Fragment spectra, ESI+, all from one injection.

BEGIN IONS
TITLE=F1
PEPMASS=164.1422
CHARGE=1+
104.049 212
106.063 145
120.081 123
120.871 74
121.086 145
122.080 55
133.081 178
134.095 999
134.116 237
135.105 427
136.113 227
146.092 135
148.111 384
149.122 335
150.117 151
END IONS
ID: C11H18N+; most likely C11H17N as [M+H]+. No structure assigned. (p = 0.94). Retention 8.7 min.
Assigned peaks: 148.111 C10H14N+ loss of CH4; 136.113 C9H14N+ loss of C2H4; 134.095 C9H12N+ loss of C2H6; 120.081 C8H10N+ loss of C3H8

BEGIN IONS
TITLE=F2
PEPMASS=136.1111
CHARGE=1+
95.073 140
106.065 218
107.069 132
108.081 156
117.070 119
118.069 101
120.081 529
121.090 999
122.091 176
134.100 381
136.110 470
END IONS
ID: Ion formula C9H14N+; adduct and structure open. (p = 0.92). Retention 8.7 min.
Assigned peaks: 120.081 C8H10N+ loss of CH4; 108.081 C7H10N+ loss of C2H4; 106.065 C7H8N+ loss of C2H6

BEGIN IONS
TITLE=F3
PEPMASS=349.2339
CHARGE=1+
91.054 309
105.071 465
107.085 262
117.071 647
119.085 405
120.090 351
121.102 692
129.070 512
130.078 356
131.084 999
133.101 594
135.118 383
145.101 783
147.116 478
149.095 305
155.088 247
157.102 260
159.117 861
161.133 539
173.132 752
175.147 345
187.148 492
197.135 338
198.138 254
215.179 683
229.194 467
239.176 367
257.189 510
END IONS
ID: Ion formula C21H33O4+; adduct and structure open. (p = 1.00). Retention 5.8 min.
Assigned peaks: 257.189 C18H25O+ loss of C3H8O3; 239.176 C18H23+ loss of C3H10O4; 229.194 C17H25+ loss of C4H8O4; 215.179 C16H23+ loss of C5H10O4; 187.148 C14H19+ loss of C7H14O4; 175.147 C13H19+ loss of C8H14O4; 173.132 C13H17+ loss of C8H16O4; 161.133 C12H17+ loss of C9H16O4; 159.117 C12H15+ loss of C9H18O4; 157.102 C12H13+ loss of C9H20O4; 149.095 C10H13O+; 147.116 C11H15+; 145.101 C11H13+; 135.118 C10H15+; 133.101 C10H13+; 131.084 C10H11+; 129.070 C10H9+; 121.102 C9H13+; 119.085 C9H11+; 117.071 C9H9+; 107.085 C8H11+; 105.071 C8H9+; 91.054 C7H7+

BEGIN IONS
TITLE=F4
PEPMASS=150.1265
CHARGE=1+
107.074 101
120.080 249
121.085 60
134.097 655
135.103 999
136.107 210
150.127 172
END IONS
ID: Ion formula C10H16N+; adduct and structure open. (p = 1.00). Retention 6.5 min.
Assigned peaks: 150.127 C10H16N+ precursor; 134.097 C9H12N+ loss of CH4; 120.080 C8H10N+ loss of C2H6

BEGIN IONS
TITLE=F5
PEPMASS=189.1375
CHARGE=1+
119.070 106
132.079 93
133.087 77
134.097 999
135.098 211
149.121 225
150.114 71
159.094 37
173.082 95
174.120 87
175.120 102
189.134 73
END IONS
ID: Ion formula C12H17N2+; adduct and structure open. (p = 0.99). Retention 9.7 min.
Assigned peaks: 134.097 C9H12N+ loss of C3H5N; 132.079 C9H10N+ loss of C3H7N

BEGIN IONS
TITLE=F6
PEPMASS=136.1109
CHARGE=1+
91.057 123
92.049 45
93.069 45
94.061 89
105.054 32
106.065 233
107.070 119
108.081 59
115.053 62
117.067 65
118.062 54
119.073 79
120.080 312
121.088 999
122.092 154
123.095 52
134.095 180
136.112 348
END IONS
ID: Ion formula C9H14N+; adduct and structure open. Likely class: Pyridines and derivatives. (p = 1.00). Retention 9.3 min.
Assigned peaks: 136.112 C9H14N+ precursor; 120.080 C8H10N+ loss of CH4; 108.081 C7H10N+ loss of C2H4; 106.065 C7H8N+ loss of C2H6; 93.069 C7H9+ loss of C2H5N; 92.049 C6H6N+ loss of C3H8

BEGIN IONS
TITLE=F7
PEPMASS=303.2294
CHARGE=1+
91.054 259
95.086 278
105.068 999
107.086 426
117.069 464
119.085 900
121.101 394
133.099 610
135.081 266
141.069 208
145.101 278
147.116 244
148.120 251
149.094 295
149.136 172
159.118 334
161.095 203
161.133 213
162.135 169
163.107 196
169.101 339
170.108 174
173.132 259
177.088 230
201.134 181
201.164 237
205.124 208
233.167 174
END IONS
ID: Ion formula C20H31O2+; adduct and structure open. (p = 0.96). Retention 7.5 min.
Assigned peaks: 205.124 C13H17O2+ loss of C7H14; 201.164 C15H21+ loss of C5H10O2; 173.132 C13H17+ loss of C7H14O2; 161.133 C12H17+ loss of C8H14O2; 161.095 C11H13O+ loss of C9H18O; 159.118 C12H15+ loss of C8H16O2; 149.094 C10H13O+ loss of C10H18O; 147.116 C11H15+ loss of C9H16O2; 145.101 C11H13+ loss of C9H18O2; 141.069 C11H9+ loss of C9H22O2; 135.081 C9H11O+ loss of C11H20O; 133.099 C10H13+ loss of C10H18O2; 121.101 C9H13+ loss of C11H18O2; 119.085 C9H11+ loss of C11H20O2; 117.069 C9H9+ loss of C11H22O2; 107.086 C8H11+ loss of C12H20O2; 105.068 C8H9+ loss of C12H22O2; 95.086 C7H11+; 91.054 C7H7+

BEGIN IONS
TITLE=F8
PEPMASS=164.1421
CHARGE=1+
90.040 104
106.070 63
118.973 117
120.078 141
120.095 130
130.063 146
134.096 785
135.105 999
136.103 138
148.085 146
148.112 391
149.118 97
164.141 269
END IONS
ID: C11H18N+; most likely C11H17N as [M+H]+. No structure assigned. (p = 0.95). Retention 9.0 min.
Assigned peaks: 164.141 C11H18N+ precursor; 148.112 C10H14N+ loss of CH4; 134.096 C9H12N+ loss of C2H6

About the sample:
Species: Acropora yongei
Instrument: maXis
Preparation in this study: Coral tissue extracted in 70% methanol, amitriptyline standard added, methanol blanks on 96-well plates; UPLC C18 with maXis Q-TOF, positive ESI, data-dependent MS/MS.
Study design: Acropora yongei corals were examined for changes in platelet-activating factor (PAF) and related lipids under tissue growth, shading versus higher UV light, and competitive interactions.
Extract: 70% methanol
Material: coral tissue extract
Method: C18 UPLC, positive ESI, maXis Q-TOF
Dataset: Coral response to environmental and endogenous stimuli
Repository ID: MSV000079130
